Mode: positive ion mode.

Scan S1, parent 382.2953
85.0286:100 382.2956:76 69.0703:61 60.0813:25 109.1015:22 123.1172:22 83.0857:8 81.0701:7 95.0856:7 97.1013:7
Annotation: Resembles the [M+H]+ spectrum of CAR 18:2 (m/z 424.3421); the precursor differs by -C3H6. Formula C22H39NO4, [M+H]+. Likely change: C3H6 fewer (shorter chain). The link is tentative. RT = 4.7 min.
Assigned peaks: 60.0813 C3H10N+; 69.0703 C5H9+; 81.0701 C6H9+; 83.0857 C6H11+; 85.0286 C4H5O2+; 95.0856 C7H11+; 97.1013 C7H13+; 109.1015 C8H13+; 123.1172 C9H15+; 382.2956 C22H40NO4+ precursor

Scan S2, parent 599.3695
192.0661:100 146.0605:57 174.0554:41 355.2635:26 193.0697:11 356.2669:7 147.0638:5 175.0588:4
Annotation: Ion C34H51N2O7+, likely [M+NH4]+ of C34H47NO7; structure open. RT = 5.0 min.
Candidates for C34H47NO7 [M+NH4]+, with the chance of each: CC(CCC(=O)O)C1CCC2C3C(O)CC4CC(OC(=O)CC5C(=O)Nc6ccccc65)CCC4(C)C3CC(O)C12C (in silico): 0.15; other: 0.85
Assigned peaks: 146.0605 C9H8NO+; 174.0554 C10H8NO2+; 192.0661 C10H10NO3+; 355.2635 C24H35O2+

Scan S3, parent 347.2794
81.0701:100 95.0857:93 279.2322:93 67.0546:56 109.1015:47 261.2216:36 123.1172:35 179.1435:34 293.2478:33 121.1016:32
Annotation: Ion C19H39O5+, likely [M+H]+ of C19H38O5; structure open. RT = 4.6 min.
Candidates for C19H38O5 [M+H]+, with the chance of each: methyl (9S,12S,13S)-9,12,13-trihydroxyoctadecanoate, CCCCCC(O)C(O)CCC(O)CCCCCCCC(=O)OC: 0.30; methyl 9,10,13-trihydroxyoctadecanoate, CCCCCC(O)CCC(O)C(O)CCCCCCCC(=O)OC: 0.05; methyl 9,10,12-trihydroxyoctadecanoate, CCCCCCC(O)CC(O)C(O)CCCCCCCC(=O)OC: 0.03; CCCCCC(O)C(O)CC(O)CCCCCCCCC(=O)OC (in silico): 0.03; other: 0.59
Assigned peaks: 67.0546 C5H7+; 81.0701 C6H9+; 95.0857 C7H11+; 109.1015 C8H13+; 121.1016 C9H13+; 123.1172 C9H15+; 179.1435 C12H19O+; 261.2216 C18H29O+; 279.2322 C18H31O2+; 293.2478 C19H33O2+

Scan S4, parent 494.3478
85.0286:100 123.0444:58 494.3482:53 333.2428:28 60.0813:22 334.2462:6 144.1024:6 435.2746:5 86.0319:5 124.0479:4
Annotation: Level 3: CAR 21:4;O2 | C28H47NO6 | [M+H]+. RT = 4.6 min.
Assigned peaks: 60.0813 C3H10N+; 85.0286 C4H5O2+; 123.0444 C7H7O2+; 144.1024 C7H14NO2+; 333.2428 C21H33O3+; 435.2746 C25H39O6+; 494.3482 C28H48NO6+ precursor

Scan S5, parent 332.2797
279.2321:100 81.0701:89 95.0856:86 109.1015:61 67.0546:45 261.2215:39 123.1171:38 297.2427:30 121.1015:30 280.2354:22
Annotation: Ion C18H38NO4+, likely [M+NH4]+ of C18H34O4; structure open. RT = 4.6 min.
Assigned peaks: 67.0546 C5H7+; 81.0701 C6H9+; 95.0856 C7H11+; 109.1015 C8H13+; 121.1015 C9H13+; 123.1171 C9H15+; 261.2215 C18H29O+; 279.2321 C18H31O2+; 297.2427 C18H33O3+

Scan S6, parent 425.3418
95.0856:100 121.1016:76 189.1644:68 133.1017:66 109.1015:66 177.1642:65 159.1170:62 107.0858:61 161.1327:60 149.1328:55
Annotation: Level 3: related to the [M+H]+ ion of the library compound, CC(=CCCC(C)C1CCC2(C)C3=CCC4C(C)(C)C(=O)CCC4(C)C3CCC12C)C(=O)O, with -CH2O (-30.0106 Da). Formula C29H44O2, [M+H]+. The formula is firmer than the structure. RT = 4.9 min.
Assigned peaks: 95.0856 C7H11+; 107.0858 C8H11+; 109.1015 C8H13+; 121.1016 C9H13+; 133.1017 C10H13+; 149.1328 C11H17+; 159.1170 C12H15+; 161.1327 C12H17+; 177.1642 C13H21+; 189.1644 C14H21+

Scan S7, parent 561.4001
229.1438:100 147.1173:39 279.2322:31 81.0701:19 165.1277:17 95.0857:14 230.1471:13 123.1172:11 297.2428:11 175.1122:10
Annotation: Composition C30H57O9+; not identified further. RT = 4.7 min.
Assigned peaks: 81.0701 C6H9+; 95.0857 C7H11+; 123.1172 C9H15+; 147.1173 C11H15+; 165.1277 C11H17O+; 175.1122 C12H15O+; 229.1438 C12H21O4+; 279.2322 C18H31O2+; 297.2428 C18H33O3+

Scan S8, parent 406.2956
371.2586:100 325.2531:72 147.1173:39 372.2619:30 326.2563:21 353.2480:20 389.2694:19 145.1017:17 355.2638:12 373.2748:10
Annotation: Composition C24H40NO4+; not identified further. RT = 4.8 min.
Assigned peaks: 145.1017 C11H13+; 147.1173 C11H15+; 325.2531 C23H33O+; 353.2480 C24H33O2+; 371.2586 C24H35O3+; 389.2694 C24H37O4+

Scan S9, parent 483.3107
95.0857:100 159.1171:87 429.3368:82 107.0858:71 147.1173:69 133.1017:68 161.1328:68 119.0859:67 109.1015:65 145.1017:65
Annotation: Composition C30H43O5+; not identified further. RT = 4.7 min.
Assigned peaks: 95.0857 C7H11+; 107.0858 C8H11+; 109.1015 C8H13+; 119.0859 C9H11+; 133.1017 C10H13+; 145.1017 C11H13+; 147.1173 C11H15+; 159.1171 C12H15+; 161.1328 C12H17+

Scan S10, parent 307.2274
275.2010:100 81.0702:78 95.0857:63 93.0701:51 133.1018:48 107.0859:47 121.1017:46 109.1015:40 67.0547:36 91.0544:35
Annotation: Composition C19H31O3+; not identified further. RT = 4.8 min.
Assigned peaks: 67.0547 C5H7+; 81.0702 C6H9+; 91.0544 C7H7+; 93.0701 C7H9+; 95.0857 C7H11+; 107.0859 C8H11+; 109.1015 C8H13+; 121.1017 C9H13+; 133.1018 C10H13+; 275.2010 C18H27O2+

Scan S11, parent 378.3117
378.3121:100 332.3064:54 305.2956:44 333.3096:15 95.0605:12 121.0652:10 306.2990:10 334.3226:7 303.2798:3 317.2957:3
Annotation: Ion C22H40N3O2+, likely [M+H]+ of C22H39N3O2; structure open. RT = 4.6 min.
Assigned peaks: 95.0605 C5H7N2+; 121.0652 C8H9O+; 303.2798 C20H35N2+; 305.2956 C20H37N2+; 317.2957 C21H37N2+; 332.3064 C21H38N3+; 334.3226 C21H40N3+; 378.3121 C22H40N3O2+ precursor

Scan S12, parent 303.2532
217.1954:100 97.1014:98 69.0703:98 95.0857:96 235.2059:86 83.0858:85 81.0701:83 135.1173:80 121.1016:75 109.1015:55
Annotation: Level 3: related to the [M+H]+ ion of Nephrosteranic acid, CCCCCCCCCCCC1OC(=O)C(C)C1C(=O)O, with +H4 (+4.0313 Da). So [M+H]+ of C17H34O4. Treat the relationship as a lead only. RT = 4.6 min.
Assigned peaks: 69.0703 C5H9+; 81.0701 C6H9+; 83.0858 C6H11+; 95.0857 C7H11+; 97.1014 C7H13+; 109.1015 C8H13+; 121.1016 C9H13+; 135.1173 C10H15+; 217.1954 C16H25+; 235.2059 C16H27O+

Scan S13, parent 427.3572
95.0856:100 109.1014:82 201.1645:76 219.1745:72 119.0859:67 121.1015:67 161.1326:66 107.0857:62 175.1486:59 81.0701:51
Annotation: Composition C29H47O2+; not identified further. Class: Prenol lipids. RT = 5.0 min.
Assigned peaks: 81.0701 C6H9+; 95.0856 C7H11+; 107.0857 C8H11+; 109.1014 C8H13+; 119.0859 C9H11+; 121.1015 C9H13+; 161.1326 C12H17+; 175.1486 C13H19+; 201.1645 C15H21+; 219.1745 C15H23O+

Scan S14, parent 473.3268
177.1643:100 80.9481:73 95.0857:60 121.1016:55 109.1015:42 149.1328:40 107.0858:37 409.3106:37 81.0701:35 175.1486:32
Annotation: Ion C29H45O5+, likely [M+H]+ of C29H44O5; structure open. RT = 4.9 min.
Assigned peaks: 81.0701 C6H9+; 95.0857 C7H11+; 107.0858 C8H11+; 109.1015 C8H13+; 121.1016 C9H13+; 149.1328 C11H17+; 175.1486 C13H19+; 177.1643 C13H21+; 409.3106 C28H41O2+

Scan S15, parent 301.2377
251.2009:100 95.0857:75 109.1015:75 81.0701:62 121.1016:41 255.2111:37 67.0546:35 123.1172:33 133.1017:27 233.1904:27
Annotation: Ion C17H33O4+, likely [M+H]+ of C17H32O4; structure open. Class: Fatty Acyls. RT = 4.8 min.
Candidates for C17H32O4 [M+H]+, with the chance of each: methyl 16-hydroxy-9-oxohexadecanoate, COC(=O)CCCCCCCC(=O)CCCCCCCO: 0.49; methyl 16-hydroxy-8-oxohexadecanoate, COC(=O)CCCCCCC(=O)CCCCCCCCO: 0.05; other: 0.46
Assigned peaks: 67.0546 C5H7+; 81.0701 C6H9+; 95.0857 C7H11+; 109.1015 C8H13+; 121.1016 C9H13+; 123.1172 C9H15+; 133.1017 C10H13+; 233.1904 C16H25O+; 251.2009 C16H27O2+

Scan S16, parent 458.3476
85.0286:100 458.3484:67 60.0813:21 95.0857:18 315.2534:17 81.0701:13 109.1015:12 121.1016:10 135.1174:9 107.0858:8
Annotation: Level 3: CAR 18:1;O2 | C25H47NO6 | [M+H]+. Only the carbons, unsaturation and extra oxygens of the chain are known. RT = 4.7 min.
Assigned peaks: 60.0813 C3H10N+; 81.0701 C6H9+; 85.0286 C4H5O2+; 95.0857 C7H11+; 107.0858 C8H11+; 109.1015 C8H13+; 121.1016 C9H13+; 135.1174 C10H15+; 315.2534 C18H35O4+; 458.3484 C25H48NO6+ precursor

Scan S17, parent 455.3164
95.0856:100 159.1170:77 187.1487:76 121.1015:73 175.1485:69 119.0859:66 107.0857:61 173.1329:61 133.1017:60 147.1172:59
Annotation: Composition C29H43O4+; not identified further. RT = 4.6 min.
Assigned peaks: 95.0856 C7H11+; 107.0857 C8H11+; 119.0859 C9H11+; 121.1015 C9H13+; 133.1017 C10H13+; 147.1172 C11H15+; 159.1170 C12H15+; 173.1329 C13H17+; 175.1485 C13H19+; 187.1487 C14H19+

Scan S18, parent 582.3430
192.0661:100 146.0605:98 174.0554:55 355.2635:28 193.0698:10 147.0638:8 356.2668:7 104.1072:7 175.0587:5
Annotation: Ion C34H48NO7+, likely [M+H]+ of C34H47NO7; structure open. RT = 5.0 min.
Candidates for C34H47NO7 [M+H]+, with the chance of each: CC(CCC(=O)O)C1CCC2C3C(O)CC4CC(OC(=O)CC5C(=O)Nc6ccccc65)CCC4(C)C3CC(O)C12C (in silico): 0.17; other: 0.83
Assigned peaks: 104.1072 C5H14NO+; 146.0605 C9H8NO+; 174.0554 C10H8NO2+; 192.0661 C10H10NO3+; 355.2635 C24H35O2+

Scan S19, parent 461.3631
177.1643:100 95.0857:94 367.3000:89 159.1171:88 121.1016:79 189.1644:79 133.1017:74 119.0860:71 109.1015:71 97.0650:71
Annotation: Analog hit: Panaxatriol | CC1(C)CCCC(C)(C2CCC3(C)C2C(O)CC2C4(C)CCC(O)C(C)(C)C4C(O)CC23C)O1 | [M+H-H2O]+ | delta +1.9793 | +O -CH2. Ion formula C29H49O4+. The link is tentative. RT = 4.9 min.
Assigned peaks: 95.0857 C7H11+; 97.0650 C6H9O+; 109.1015 C8H13+; 119.0860 C9H11+; 121.1016 C9H13+; 133.1017 C10H13+; 159.1171 C12H15+; 177.1643 C13H21+; 189.1644 C14H21+

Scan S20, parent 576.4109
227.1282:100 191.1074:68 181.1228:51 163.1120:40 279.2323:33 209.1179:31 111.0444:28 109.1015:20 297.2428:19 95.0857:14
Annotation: Ion C30H58NO9+, likely [M+NH4]+ of C30H54O9; structure open. RT = 4.9 min.
Assigned peaks: 95.0857 C7H11+; 109.1015 C8H13+; 111.0444 C6H7O2+; 163.1120 C11H15O+; 181.1228 C11H17O2+; 191.1074 C12H15O2+; 209.1179 C12H17O3+; 227.1282 C12H19O4+; 279.2323 C18H31O2+; 297.2428 C18H33O3+

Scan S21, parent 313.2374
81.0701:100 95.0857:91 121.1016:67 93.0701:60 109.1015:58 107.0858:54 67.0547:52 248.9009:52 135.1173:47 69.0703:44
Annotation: Composition C18H33O4+; not identified further. RT = 4.6 min.
Assigned peaks: 67.0547 C5H7+; 69.0703 C5H9+; 81.0701 C6H9+; 93.0701 C7H9+; 95.0857 C7H11+; 107.0858 C8H11+; 109.1015 C8H13+; 121.1016 C9H13+; 135.1173 C10H15+

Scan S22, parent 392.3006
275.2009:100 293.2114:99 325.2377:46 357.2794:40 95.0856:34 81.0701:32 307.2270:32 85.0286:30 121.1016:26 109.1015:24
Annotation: Ion C20H42NO6+, likely [M+NH4]+ of C20H38O6; structure open. RT = 4.9 min.
Candidates for C20H38O6 [M+NH4]+, with the chance of each: Dimethyl (+/-)-phloionate, COC(=O)CCCCCCCC(O)C(O)CCCCCCCC(=O)OC: 0.20; other: 0.80
Assigned peaks: 81.0701 C6H9+; 85.0286 C4H5O2+; 95.0856 C7H11+; 109.1015 C8H13+; 121.1016 C9H13+; 275.2009 C18H27O2+; 293.2114 C18H29O3+; 307.2270 C19H31O3+; 325.2377 C19H33O4+

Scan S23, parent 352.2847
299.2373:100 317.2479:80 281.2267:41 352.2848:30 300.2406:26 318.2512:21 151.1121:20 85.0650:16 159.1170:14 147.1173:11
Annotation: Ion C21H38NO3+, likely [M+NH4]+ of C21H34O3; structure open. RT = 4.6 min.
Candidates for C21H34O3 [M+NH4]+, with the chance of each: 5alpha-pregnan-3alpha,11beta-diol-20-one, CC(=O)C1CCC2C3CCC4CC(O)CCC4(C)C3C(O)CC12C: 0.14; CC(=O)C1CCC2C3CC(O)C4CC(O)CCC4(C)C3CCC12C: 0.10; 3alpha,12alpha-Dihydroxy-5beta-pregnan-20-one, CC(=O)C1CCC2C3CCC4CC(O)CCC4(C)C3CC(O)C12C: 0.04; CC(=O)C1(O)CCC2C3CCC4CC(O)CCC4(C)C3CCC21C: 0.04; other: 0.68
Assigned peaks: 85.0650 C5H9O+; 147.1173 C11H15+; 151.1121 C10H15O+; 159.1170 C12H15+; 281.2267 C21H29+; 299.2373 C21H31O+; 317.2479 C21H33O2+; 352.2848 C21H38NO3+ precursor

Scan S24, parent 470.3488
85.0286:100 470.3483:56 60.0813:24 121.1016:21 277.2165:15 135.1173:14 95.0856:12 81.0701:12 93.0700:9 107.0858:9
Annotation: acylcarnitine; CAR 19:2;O2; C26H47NO6; [M+H]+. RT = 5.0 min.
Assigned peaks: 60.0813 C3H10N+; 81.0701 C6H9+; 85.0286 C4H5O2+; 93.0700 C7H9+; 95.0856 C7H11+; 107.0858 C8H11+; 121.1016 C9H13+; 135.1173 C10H15+; 277.2165 C18H29O2+; 470.3483 C26H48NO6+ precursor

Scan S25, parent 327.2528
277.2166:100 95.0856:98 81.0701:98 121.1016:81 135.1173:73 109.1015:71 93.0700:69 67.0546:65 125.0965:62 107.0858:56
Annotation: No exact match. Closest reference: FA 18:1;O methyl ester ([M+H-H2O]+ 295.2632), shifted by +31.9898 (+O2). Ion formula C19H35O4+. Most simply two more oxygens, position undetermined. The formula is firmer than the structure. RT = 5.0 min.
Assigned peaks: 67.0546 C5H7+; 81.0701 C6H9+; 93.0700 C7H9+; 95.0856 C7H11+; 107.0858 C8H11+; 109.1015 C8H13+; 121.1016 C9H13+; 125.0965 C8H13O+; 135.1173 C10H15+; 277.2166 C18H29O2+

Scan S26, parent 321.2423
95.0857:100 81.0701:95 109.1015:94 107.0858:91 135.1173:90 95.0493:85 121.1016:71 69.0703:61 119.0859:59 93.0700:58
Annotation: Composition C20H33O3+; not identified further. RT = 4.7 min.
Assigned peaks: 69.0703 C5H9+; 81.0701 C6H9+; 93.0700 C7H9+; 95.0493 C6H7O+; 95.0857 C7H11+; 107.0858 C8H11+; 109.1015 C8H13+; 119.0859 C9H11+; 121.1016 C9H13+; 135.1173 C10H15+

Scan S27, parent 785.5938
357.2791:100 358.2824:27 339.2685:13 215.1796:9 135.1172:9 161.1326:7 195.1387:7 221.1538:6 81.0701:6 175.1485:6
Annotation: Composition C48H81O8+; not identified further. RT = 4.9 min.
Candidates for C24H40O4 [2M+H]+, with the chance of each: Deoxycholic acid, CC(CCC(=O)O)C1CCC2C3CCC4CC(O)CCC4(C)C3CC(O)C12C: 0.30; ChenoDeoxyCholic acid, CC(CCC(=O)O)C1CCC2C3C(O)CC4CC(O)CCC4(C)C3CCC12C: 0.13; Hyodeoxycholic acid, CC(CCC(=O)O)C1CCC2C3CC(O)C4CC(O)CCC4(C)C3CCC12C: 0.05; CC(CCC(=O)O)C1CCC2C3CCC4CC(O)CCC4(C)C3C(O)CC12C: 0.04; 1beta,3alpha-Dihydroxy-5beta-cholan-24-oic Acid, CC(CCC(=O)O)C1CCC2C3CCC4CC(O)CC(O)C4(C)C3CCC12C: 0.03; other: 0.45
Assigned peaks: 81.0701 C6H9+; 135.1172 C10H15+; 161.1326 C12H17+; 175.1485 C13H19+; 195.1387 C12H19O2+; 215.1796 C16H23+; 221.1538 C14H21O2+; 339.2685 C24H35O+; 357.2791 C24H37O2+

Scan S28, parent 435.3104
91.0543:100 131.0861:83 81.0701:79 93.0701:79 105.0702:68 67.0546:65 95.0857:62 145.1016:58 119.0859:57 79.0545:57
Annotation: Tentative composition C26H43O5+. RT = 5.0 min.
Assigned peaks: 67.0546 C5H7+; 79.0545 C6H7+; 81.0701 C6H9+; 91.0543 C7H7+; 93.0701 C7H9+; 95.0857 C7H11+; 105.0702 C8H9+; 119.0859 C9H11+; 131.0861 C10H11+; 145.1016 C11H13+

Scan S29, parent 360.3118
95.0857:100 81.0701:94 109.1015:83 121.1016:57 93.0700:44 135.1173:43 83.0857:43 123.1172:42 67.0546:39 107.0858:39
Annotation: Ion C20H42NO4+, likely [M+NH4]+ of C20H38O4; structure open. RT = 4.6 min.
Assigned peaks: 67.0546 C5H7+; 81.0701 C6H9+; 83.0857 C6H11+; 93.0700 C7H9+; 95.0857 C7H11+; 107.0858 C8H11+; 109.1015 C8H13+; 121.1016 C9H13+; 123.1172 C9H15+; 135.1173 C10H15+

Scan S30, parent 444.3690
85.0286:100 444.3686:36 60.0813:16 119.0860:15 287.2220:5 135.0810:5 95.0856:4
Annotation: [M+H]+ of CAR 18:0;O, C25H49NO5 (rule-based lipid annotation). RT = 4.8 min.
Assigned peaks: 60.0813 C3H10N+; 85.0286 C4H5O2+; 95.0856 C7H11+; 119.0860 C9H11+; 135.0810 C9H11O+; 287.2220 C16H31O4+; 444.3686 C25H50NO5+ precursor

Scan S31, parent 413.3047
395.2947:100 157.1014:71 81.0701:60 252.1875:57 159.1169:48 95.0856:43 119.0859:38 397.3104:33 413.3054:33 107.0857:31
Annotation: Level 3: related to the [M+H-H2O]+ ion of 9-acetyl-17-hydroxy-10,14-dimethyl-20-oxahexacyclo[11.9.0.0<2,10>.0<4,9>.0<14, 19>.0<19,21>]docosane, CC(=O)C12CCCCC1CC1C3CC4OC45CC(O)CCC5(C)C3CCC12C, with +C2H4O (+44.0262 Da). Ion formula C27H41O3+. The link is tentative. RT = 4.7 min.
Assigned peaks: 81.0701 C6H9+; 95.0856 C7H11+; 107.0857 C8H11+; 119.0859 C9H11+; 157.1014 C12H13+; 159.1169 C12H15+; 395.2947 C27H39O2+; 413.3054 C27H41O3+ precursor

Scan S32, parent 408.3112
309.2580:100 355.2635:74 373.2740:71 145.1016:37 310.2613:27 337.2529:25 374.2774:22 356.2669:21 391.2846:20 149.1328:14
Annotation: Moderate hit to 12-Ketolithocholic acid, CC(CCC(=O)O)C1CCC2C3CCC4CC(O)CCC4(C)C3CC(=O)C12C; C24H38O4 as [M+NH4]+. The formula is firmer than the structure. RT = 4.7 min.
Assigned peaks: 145.1016 C11H13+; 149.1328 C11H17+; 309.2580 C23H33+; 337.2529 C24H33O+; 355.2635 C24H35O2+; 373.2740 C24H37O3+; 391.2846 C24H39O4+

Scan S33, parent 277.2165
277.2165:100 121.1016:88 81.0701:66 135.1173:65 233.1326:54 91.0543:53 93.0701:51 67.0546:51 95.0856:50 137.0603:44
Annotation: The ion is best explained as C18H29O2+. RT = 5.0 min.
Assigned peaks: 67.0546 C5H7+; 81.0701 C6H9+; 91.0543 C7H7+; 93.0701 C7H9+; 95.0856 C7H11+; 121.1016 C9H13+; 135.1173 C10H15+; 137.0603 C8H9O2+; 277.2165 C18H29O2+ precursor

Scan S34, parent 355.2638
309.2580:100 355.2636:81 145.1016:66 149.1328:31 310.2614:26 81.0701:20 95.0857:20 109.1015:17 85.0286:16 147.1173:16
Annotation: Composition C24H35O2+; not identified further. Possibly formed in the source. RT = 4.7 min.
Assigned peaks: 81.0701 C6H9+; 85.0286 C4H5O2+; 95.0857 C7H11+; 109.1015 C8H13+; 145.1016 C11H13+; 147.1173 C11H15+; 149.1328 C11H17+; 309.2580 C23H33+; 355.2636 C24H35O2+ precursor

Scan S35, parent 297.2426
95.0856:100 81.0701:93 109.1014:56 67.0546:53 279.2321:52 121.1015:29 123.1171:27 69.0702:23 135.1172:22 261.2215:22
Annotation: Composition C18H33O3+; not identified further. RT = 4.6 min.
Assigned peaks: 67.0546 C5H7+; 69.0702 C5H9+; 81.0701 C6H9+; 95.0856 C7H11+; 109.1014 C8H13+; 121.1015 C9H13+; 123.1171 C9H15+; 135.1172 C10H15+; 261.2215 C18H29O+; 279.2321 C18H31O2+

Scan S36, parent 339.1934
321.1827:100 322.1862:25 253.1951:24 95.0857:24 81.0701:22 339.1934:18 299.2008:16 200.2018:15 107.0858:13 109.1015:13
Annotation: Ion C20H28NaO3+, likely [M+Na]+ of C20H28O3; structure open. RT = 5.0 min.
Assigned peaks: 81.0701 C6H9+; 95.0857 C7H11+; 107.0858 C8H11+; 109.1015 C8H13+; 253.1951 C19H25+; 299.2008 C20H27O2+; 321.1827 C20H26NaO2+; 339.1934 C20H28NaO3+ precursor

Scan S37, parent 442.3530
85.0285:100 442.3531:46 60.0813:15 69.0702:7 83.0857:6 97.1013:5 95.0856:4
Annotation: CAR 18:1;O, C25H47NO5, [M+H]+; acylcarnitine by its class-specific fragments. The places of the oxygens and of any double bond are not determined. RT = 4.6 min.
Assigned peaks: 60.0813 C3H10N+; 69.0702 C5H9+; 83.0857 C6H11+; 85.0285 C4H5O2+; 95.0856 C7H11+; 97.1013 C7H13+; 442.3531 C25H48NO5+ precursor

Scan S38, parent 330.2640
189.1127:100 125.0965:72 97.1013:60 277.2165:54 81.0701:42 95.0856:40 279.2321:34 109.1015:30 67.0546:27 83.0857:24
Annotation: Composition C18H36NO4+; not identified further. Class: Fatty Acyls. RT = 4.7 min.
Assigned peaks: 67.0546 C5H7+; 81.0701 C6H9+; 83.0857 C6H11+; 95.0856 C7H11+; 97.1013 C7H13+; 109.1015 C8H13+; 125.0965 C8H13O+; 189.1127 C9H17O4+; 277.2165 C18H29O2+

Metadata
Source: Mus musculus
Instrument: Q Exactive
Sample metadata: material: feces
Project: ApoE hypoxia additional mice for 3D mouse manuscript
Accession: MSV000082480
